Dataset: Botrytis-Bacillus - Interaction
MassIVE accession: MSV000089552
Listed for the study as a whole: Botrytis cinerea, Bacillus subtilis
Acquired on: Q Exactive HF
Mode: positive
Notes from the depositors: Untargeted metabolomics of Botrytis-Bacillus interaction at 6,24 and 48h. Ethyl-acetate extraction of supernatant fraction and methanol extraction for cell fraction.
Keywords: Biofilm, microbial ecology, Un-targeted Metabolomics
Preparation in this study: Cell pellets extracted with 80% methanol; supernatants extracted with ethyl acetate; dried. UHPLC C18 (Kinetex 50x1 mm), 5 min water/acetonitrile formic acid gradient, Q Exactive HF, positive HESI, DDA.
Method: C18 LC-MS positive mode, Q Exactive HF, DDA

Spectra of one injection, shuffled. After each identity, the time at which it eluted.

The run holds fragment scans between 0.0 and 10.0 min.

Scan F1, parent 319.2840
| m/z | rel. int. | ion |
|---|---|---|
| 57.071 | 49 | C4H9+ |
| 67.055 | 4 |  |
| 69.071 | 4 |  |
| 71.086 | 36 | C5H11+ |
| 81.070 | 6 |  |
| 85.102 | 20 | C6H13+ |
| 89.060 | 100 |  |
| 95.086 | 6 |  |
| 107.070 | 5 | C4H11O3+ |
| 109.101 | 5 |  |
| 133.086 | 10 |  |
| 151.097 | 11 | C6H15O4+ |
Assignment: [M+H]+, C18H38O4, CCCCCCCCCCCCOCCOCCOCCO, Triethylene Glycol Monododecyl Ether [level 2] Chain, branch and double-bond positions are not determined. RT 5.9 min.

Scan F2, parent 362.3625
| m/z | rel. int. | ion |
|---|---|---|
| 57.070 | 11 | C4H9+ |
| 74.097 | 100 |  |
| 142.127 | 6 |  |
| 303.336 | 9 |  |
Assignment: Ion formula C21H48NO3+; adduct and structure open. (p = 0.92). RT 5.9 min.

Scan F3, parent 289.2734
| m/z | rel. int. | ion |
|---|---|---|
| 57.071 | 100 | C4H9+ |
| 71.086 | 84 | C5H11+ |
| 85.102 | 42 | C6H13+ |
| 89.060 | 22 |  |
| 103.040 | 4 |  |
| 107.071 | 13 | C4H11O3+ |
| 191.179 | 4 |  |
Assignment: C17H37O3+; most likely C17H36O3 as [M+H]+. No structure assigned. Likely class: Organooxygen compounds. (p = 0.99). RT 6.0 min.
Structure candidates for C17H36O3 [M+H]+, most likely first: 2-(2-tridecoxyethoxy)ethanol, CCCCCCCCCCCCCOCCOCCO, p=27%; none of these, p=73%

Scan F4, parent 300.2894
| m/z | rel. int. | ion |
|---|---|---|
| 55.055 | 4 | C4H7+ |
| 57.071 | 13 | C4H9+ |
| 62.061 | 100 | C2H8NO+ |
| 69.071 | 4 | C5H9+ |
| 71.086 | 8 | C5H11+ |
| 75.998 | 4 |  |
| 95.086 | 4 | C7H11+ |
| 279.886 | 4 |  |
| 282.280 | 4 | C18H36NO+ (H2O lost) |
| 283.263 | 7 |  |
| 300.288 | 4 | precursor |
Assignment: [M+H]+ of Palmitoylethanolamide (C18H37NO2); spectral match. CCCCCCCCCCCCCCCC(=O)NCCO Shorthand NAE 16:0. The spectrum does not place double bonds or branches. Class: Carboximidic acids and derivatives. RT 6.0 min.

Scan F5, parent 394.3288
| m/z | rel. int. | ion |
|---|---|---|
| 62.067 | 4 |  |
| 70.092 | 4 |  |
| 74.060 | 7 | C3H8NO+ |
| 74.097 | 6 | C4H12N+ |
| 92.913 | 5 |  |
| 120.066 | 12 | C4H10NO3+ |
| 167.807 | 5 |  |
| 279.091 | 5 |  |
| 394.329 | 100 | precursor |
Assignment: Ion formula C22H45NNaO3+; adduct and structure open. This ion alone may not settle the call. (p = 0.96). RT 5.7 min.

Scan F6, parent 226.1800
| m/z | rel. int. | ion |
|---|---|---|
| 55.055 | 17 | C4H7+ |
| 57.071 | 6 | C4H9+ |
| 67.055 | 46 | C5H7+ |
| 69.071 | 21 | C5H9+ |
| 71.050 | 5 | C4H7O+ |
| 79.055 | 28 | C6H7+ |
| 81.070 | 100 | C6H9+ |
| 83.050 | 7 | C5H7O+ |
| 83.086 | 29 | C6H11+ |
| 85.065 | 5 | C5H9O+ |
| 91.055 | 13 | C7H7+ |
| 93.070 | 42 | C7H9+ |
| 95.086 | 84 | C7H11+ |
| 97.065 | 16 | C6H9O+ |
| 97.102 | 11 | C7H13+ |
| 105.070 | 8 | C8H9+ |
| 107.086 | 54 | C8H11+ |
| 109.065 | 7 | C7H9O+ |
| 109.102 | 13 | C8H13+ |
| 111.081 | 12 | C7H11O+ |
| 114.092 | 4 | C6H12NO+ |
| 117.070 | 6 | C9H9+ |
| 119.085 | 5 | C9H11+ |
| 121.101 | 26 | C9H13+ |
| 131.086 | 36 | C10H11+ (C3H13NO2 lost) |
| 135.117 | 6 | C10H15+ (C3H9NO2 lost) |
| 145.101 | 7 | C11H13+ (C2H11NO2 lost) |
| 147.117 | 14 | C11H15+ (C2H9NO2 lost) |
| 149.133 | 16 | C11H17+ (C2H7NO2 lost) |
| 163.148 | 23 | C12H19+ (CH5NO2 lost) |
| 173.133 | 55 | C13H17+ (2 H2O + NH3 lost) |
| 180.175 | 13 | C12H22N+ (CH2O2 lost) |
| 191.143 | 12 | C13H19O+ (H2O + NH3 lost) |
| 209.153 | 13 | C13H21O2+ (NH3 lost) |
| 218.272 | 6 |  |
| 226.180 | 22 | precursor |
Assignment: Ion formula C13H24NO2+; adduct and structure open. (p = 1.00). RT 6.2 min.

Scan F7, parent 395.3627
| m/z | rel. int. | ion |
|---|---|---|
| 81.070 | 4 |  |
| 83.086 | 4 | C6H11+ |
| 95.086 | 3 |  |
| 163.148 | 3 |  |
| 180.174 | 9 | C12H22N+ |
| 197.201 | 100 | C12H25N2+ |
| 198.185 | 12 | C12H24NO+ |
| 218.069 | 5 |  |
| 377.352 | 51 | C24H45N2O+ (H2O lost) |
| 395.363 | 83 | precursor |
Assignment: Best ion formula, uncertain: C24H47N2O2+. (p = 0.78). RT 5.4 min.

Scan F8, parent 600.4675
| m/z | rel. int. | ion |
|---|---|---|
| 50.897 | 6 |  |
| 57.071 | 30 | C4H9+ |
| 71.086 | 33 | C5H11+ |
| 85.102 | 20 | C6H13+ |
| 87.045 | 6 |  |
| 89.060 | 100 | C4H9O2+ |
| 133.086 | 34 | C6H13O3+ |
| 177.113 | 6 | C8H17O4+ |
| 224.143 | 12 |  |
| 224.164 | 8 |  |
| 535.907 | 7 |  |
Assignment: Formula C30H62O10, ion [M+NH4]+. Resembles Polidocanol (CCCCCCCCCCCCOCCOCCOCCOCCOCCOCCOCCOCCOCCO) but not peak for peak; possibly an isomer. Branching and double-bond position are not determined by this spectrum. RT 5.9 min.

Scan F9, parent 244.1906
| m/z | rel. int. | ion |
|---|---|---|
| 55.055 | 50 | C4H7+ |
| 57.071 | 20 | C4H9+ |
| 67.055 | 22 | C5H7+ |
| 69.071 | 63 | C5H9+ |
| 71.050 | 6 | C4H7O+ |
| 71.086 | 15 | C5H11+ |
| 79.055 | 11 | C6H7+ |
| 81.070 | 65 | C6H9+ |
| 83.050 | 4 |  |
| 83.086 | 100 | C6H11+ |
| 85.065 | 10 | C5H9O+ |
| 85.102 | 4 |  |
| 86.060 | 4 |  |
| 93.070 | 22 | C7H9+ |
| 95.086 | 43 | C7H11+ |
| 97.065 | 18 | C6H9O+ |
| 97.102 | 96 | C7H13+ |
| 99.081 | 6 | C6H11O+ |
| 100.076 | 6 | C5H10NO+ |
| 107.086 | 40 | C8H11+ |
| 109.101 | 10 | C8H13+ |
| 111.081 | 19 | C7H11O+ |
| 111.117 | 13 | C8H15+ |
| 114.091 | 5 | C6H12NO+ |
| 121.101 | 40 | C9H13+ |
| 123.117 | 5 | C9H15+ |
| 125.096 | 11 | C8H13O+ |
| 133.101 | 5 | C10H13+ |
| 135.117 | 9 | C10H15+ |
| 139.112 | 4 | C9H15O+ |
| 163.148 | 81 | C12H19+ (CH7NO3 lost) |
| 173.132 | 5 | C13H17+ (H9NO3 lost) |
| 181.159 | 50 | C12H21O+ (CH5NO2 lost) |
| 198.185 | 6 | C12H24NO+ (CH2O2 lost) |
| 209.154 | 6 | C13H21O2+ (H2O + NH3 lost) |
| 226.179 | 6 |  |
Assignment: Ion formula C13H26NO3+; adduct and structure open. (p = 1.00). RT 6.2 min.

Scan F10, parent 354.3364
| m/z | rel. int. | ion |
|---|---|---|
| 55.055 | 41 | C4H7+ |
| 57.071 | 64 | C4H9+ |
| 61.011 | 21 |  |
| 67.055 | 39 | C5H7+ |
| 69.071 | 100 | C5H9+ |
| 71.086 | 60 | C5H11+ |
| 75.027 | 11 |  |
| 79.021 | 31 |  |
| 81.070 | 72 | C6H9+ |
| 83.086 | 96 | C6H11+ |
| 85.102 | 18 | C6H13+ |
| 93.037 | 28 |  |
| 93.071 | 12 | C7H9+ |
| 95.016 | 37 |  |
| 95.086 | 77 | C7H11+ |
| 97.102 | 94 | C7H13+ |
| 105.070 | 9 | C8H9+ |
| 107.086 | 18 | C8H11+ |
| 109.101 | 43 | C8H13+ |
| 111.081 | 10 | C7H11O+ |
| 111.117 | 49 | C8H15+ |
| 117.073 | 22 |  |
| 121.101 | 21 | C9H13+ |
| 123.117 | 29 | C9H15+ |
| 125.132 | 10 | C9H17+ |
| 131.089 | 12 |  |
| 135.117 | 19 | C10H15+ |
| 147.117 | 14 | C11H15+ |
| 161.133 | 11 | C12H17+ |
| 175.148 | 11 | C13H19+ |
| 193.158 | 9 | C13H21O+ |
| 217.819 | 11 |  |
| 217.844 | 46 |  |
| 301.290 | 12 | C22H37+ (2 H2O + NH3 lost) |
| 303.328 | 10 |  |
| 319.298 | 25 |  |
Assignment: Ion formula C22H44NO2+; adduct and structure open. (p = 1.00). RT 6.2 min.

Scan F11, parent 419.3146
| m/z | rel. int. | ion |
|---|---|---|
| 57.071 | 48 | C4H9+ |
| 69.071 | 7 | C5H9+ |
| 71.086 | 100 | C5H11+ |
| 85.102 | 44 | C6H13+ |
| 95.086 | 8 | C7H11+ |
| 95.127 | 6 |  |
| 98.993 | 7 |  |
| 109.101 | 9 | C8H13+ |
| 123.117 | 6 | C9H15+ |
| 149.023 | 89 | C8H5O3+ |
| 164.091 | 5 |  |
| 252.207 | 6 |  |
| 303.316 | 11 |  |
| 303.347 | 8 |  |
| 331.298 | 14 |  |
| 401.303 | 19 |  |
| 419.312 | 33 | precursor |
Assignment: Ion formula C26H43O4+; adduct and structure open. Likely class: Benzene and substituted derivatives. (p = 1.00). RT 6.0 min.

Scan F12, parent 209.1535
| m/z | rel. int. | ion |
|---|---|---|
| 55.055 | 11 | C4H7+ |
| 59.037 | 9 |  |
| 67.055 | 49 | C5H7+ |
| 69.071 | 11 | C5H9+ |
| 71.050 | 4 |  |
| 79.055 | 21 | C6H7+ |
| 81.070 | 100 | C6H9+ |
| 83.050 | 7 | C5H7O+ |
| 83.086 | 13 | C6H11+ |
| 85.065 | 5 | C5H9O+ |
| 91.055 | 10 | C7H7+ |
| 93.070 | 32 | C7H9+ |
| 95.050 | 4 |  |
| 95.086 | 85 | C7H11+ |
| 97.065 | 16 | C6H9O+ |
| 105.070 | 7 | C8H9+ |
| 107.086 | 39 | C8H11+ |
| 109.065 | 5 | C7H9O+ |
| 109.101 | 16 | C8H13+ |
| 111.081 | 9 | C7H11O+ (C6H10O lost) |
| 117.070 | 4 |  |
| 119.086 | 5 | C9H11+ (C4H10O2 lost) |
| 121.101 | 15 | C9H13+ (C4H8O2 lost) |
| 131.086 | 22 | C10H11+ (C3H10O2 lost) |
| 133.101 | 6 | C10H13+ (C3H8O2 lost) |
| 135.081 | 4 | C9H11O+ (C4H10O lost) |
| 145.102 | 6 | C11H13+ (C2H8O2 lost) |
| 147.117 | 12 | C11H15+ (C2H6O2 lost) |
| 149.096 | 7 | C10H13O+ (C3H8O lost) |
| 149.133 | 20 | C11H17+ (C2H4O2 lost) |
| 163.148 | 12 | C12H19+ (CH2O2 lost) |
| 166.123 | 5 |  |
| 173.133 | 35 | C13H17+ (2 H2O lost) |
| 174.136 | 6 |  |
| 191.143 | 15 | C13H19O+ (H2O lost) |
| 209.154 | 39 | precursor |
Assignment: Ion formula C13H21O2+; adduct and structure open. (p = 1.00). RT 6.2 min.

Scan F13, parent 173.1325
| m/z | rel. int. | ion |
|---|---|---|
| 67.055 | 4 | C5H7+ |
| 79.055 | 5 | C6H7+ (C7H10 lost) |
| 81.070 | 4 | C6H9+ (C7H8 lost) |
| 91.055 | 12 | C7H7+ (C6H10 lost) |
| 93.070 | 5 | C7H9+ (C6H8 lost) |
| 100.112 | 11 |  |
| 105.070 | 9 | C8H9+ (C5H8 lost) |
| 117.070 | 11 | C9H9+ (C4H8 lost) |
| 119.086 | 5 | C9H11+ (C4H6 lost) |
| 128.144 | 7 |  |
| 131.086 | 81 | C10H11+ (C3H6 lost) |
| 145.101 | 18 | C11H13+ (C2H4 lost) |
| 149.940 | 6 |  |
| 171.117 | 3 |  |
| 173.133 | 100 | precursor |
Assignment: Ion formula C13H17+; adduct and structure open. (p = 0.99). RT 6.3 min.

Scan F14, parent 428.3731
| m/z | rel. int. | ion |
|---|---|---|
| 53.003 | 5 | C3HO+ |
| 57.070 | 11 | C4H9+ |
| 74.097 | 100 | C4H12N+ |
| 224.134 | 11 |  |
| 255.080 | 6 |  |
| 283.166 | 5 |  |
| 324.325 | 14 |  |
| 325.329 | 55 |  |
Assignment: Ion formula C25H50NO4+; adduct and structure open. (p = 0.95). RT 5.7 min.

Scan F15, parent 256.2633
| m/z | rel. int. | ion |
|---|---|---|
| 55.055 | 1 | C4H7+ |
| 57.071 | 11 | C4H9+ |
| 64.064 | 1 |  |
| 69.071 | 2 | C5H9+ |
| 71.050 | 1 | C4H7O+ |
| 71.086 | 5 | C5H11+ |
| 74.061 | 5 | C3H8NO+ |
| 81.070 | 1 | C6H9+ |
| 83.086 | 2 | C6H11+ |
| 85.102 | 2 | C6H13+ |
| 86.060 | 1 | C4H8NO+ |
| 88.076 | 19 | C4H10NO+ |
| 95.086 | 1 | C7H11+ |
| 97.101 | 1 | C7H13+ |
| 100.076 | 1 | C5H10NO+ |
| 102.092 | 10 | C5H12NO+ |
| 116.107 | 3 | C6H14NO+ |
| 130.123 | 1 | C7H16NO+ |
| 158.154 | 1 |  |
| 200.201 | 3 |  |
| 219.125 | 2 |  |
| 219.152 | 1 |  |
| 256.263 | 100 | precursor |
Assignment: Neutral formula C16H33NO ([M+H]+); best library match Palmitamide, SMILES CCCCCCCCCCCCCCCC(N)=O. Branching and double-bond position are not determined by this spectrum. Belongs to Fatty Acyls. RT 6.1 min.

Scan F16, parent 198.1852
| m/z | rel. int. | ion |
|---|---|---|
| 55.055 | 40 | C4H7+ |
| 57.034 | 7 | C3H5O+ |
| 57.071 | 28 | C4H9+ |
| 67.055 | 8 | C5H7+ |
| 69.071 | 46 | C5H9+ |
| 71.049 | 11 | C4H7O+ |
| 71.086 | 18 | C5H11+ |
| 72.081 | 7 | C4H10N+ |
| 79.055 | 5 | C6H7+ |
| 81.070 | 27 | C6H9+ |
| 83.086 | 100 | C6H11+ |
| 85.065 | 4 | C5H9O+ |
| 86.061 | 18 | C4H8NO+ |
| 93.070 | 13 | C7H9+ |
| 95.086 | 20 | C7H11+ |
| 97.065 | 20 | C6H9O+ |
| 97.102 | 62 | C7H13+ |
| 100.076 | 26 | C5H10NO+ (C7H14 lost) |
| 107.086 | 26 | C8H11+ (C4H13NO lost) |
| 109.101 | 10 | C8H13+ (C4H11NO lost) |
| 111.081 | 23 | C7H11O+ (C5H13N lost) |
| 111.117 | 7 | C8H15+ (C4H9NO lost) |
| 114.092 | 23 | C6H12NO+ (C6H12 lost) |
| 121.102 | 19 | C9H13+ (C3H11NO lost) |
| 123.117 | 6 | C9H15+ (C3H9NO lost) |
| 125.096 | 11 | C8H13O+ (C4H11N lost) |
| 128.107 | 10 | C7H14NO+ (C5H10 lost) |
| 135.117 | 8 | C10H15+ (C2H9NO lost) |
| 139.111 | 7 | C9H15O+ (C3H9N lost) |
| 139.147 | 5 |  |
| 142.123 | 5 | C8H16NO+ (C4H8 lost) |
| 142.159 | 4 | C9H20N+ (C3H4O lost) |
| 156.175 | 6 | C10H22N+ (C2H2O lost) |
| 163.148 | 76 | C12H19+ (H2O + NH3 lost) |
| 181.159 | 41 | C12H21O+ (NH3 lost) |
| 198.185 | 71 | precursor |
Assignment: Ion formula C12H24NO+; adduct and structure open. (p = 1.00). RT 6.3 min.

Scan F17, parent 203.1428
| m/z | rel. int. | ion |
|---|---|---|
| 69.070 | 56 | C5H9+ |
| 79.055 | 9 | C6H7+ |
| 93.070 | 13 | C7H9+ |
| 95.049 | 29 | C6H7O+ |
| 95.086 | 17 | C7H11+ |
| 97.065 | 14 | C6H9O+ |
| 105.070 | 24 | C8H9+ (C6H10O lost) |
| 107.086 | 18 | C8H11+ (C6H8O lost) |
| 119.085 | 33 | C9H11+ (C5H8O lost) |
| 131.085 | 12 | C10H11+ (C4H8O lost) |
| 133.064 | 7 | C9H9O+ (C5H10 lost) |
| 133.101 | 21 | C10H13+ (C4H6O lost) |
| 143.086 | 23 | C11H11+ (C3H8O lost) |
| 145.101 | 25 | C11H13+ (C3H6O lost) |
| 147.080 | 11 | C10H11O+ (C4H8 lost) |
| 147.117 | 13 | C11H15+ (C3H4O lost) |
| 150.842 | 7 |  |
| 157.101 | 53 | C12H13+ (C2H6O lost) |
| 159.117 | 38 | C12H15+ (C2H4O lost) |
| 161.096 | 15 | C11H13O+ (C3H6 lost) |
| 170.109 | 8 | C13H14+• |
| 175.148 | 15 | C13H19+ (CO lost) |
| 185.133 | 29 | C14H17+ (H2O lost) |
| 186.144 | 6 |  |
| 203.143 | 100 | precursor |
Assignment: Ion formula C14H19O+; adduct and structure open. (p = 1.00). RT 5.4 min.
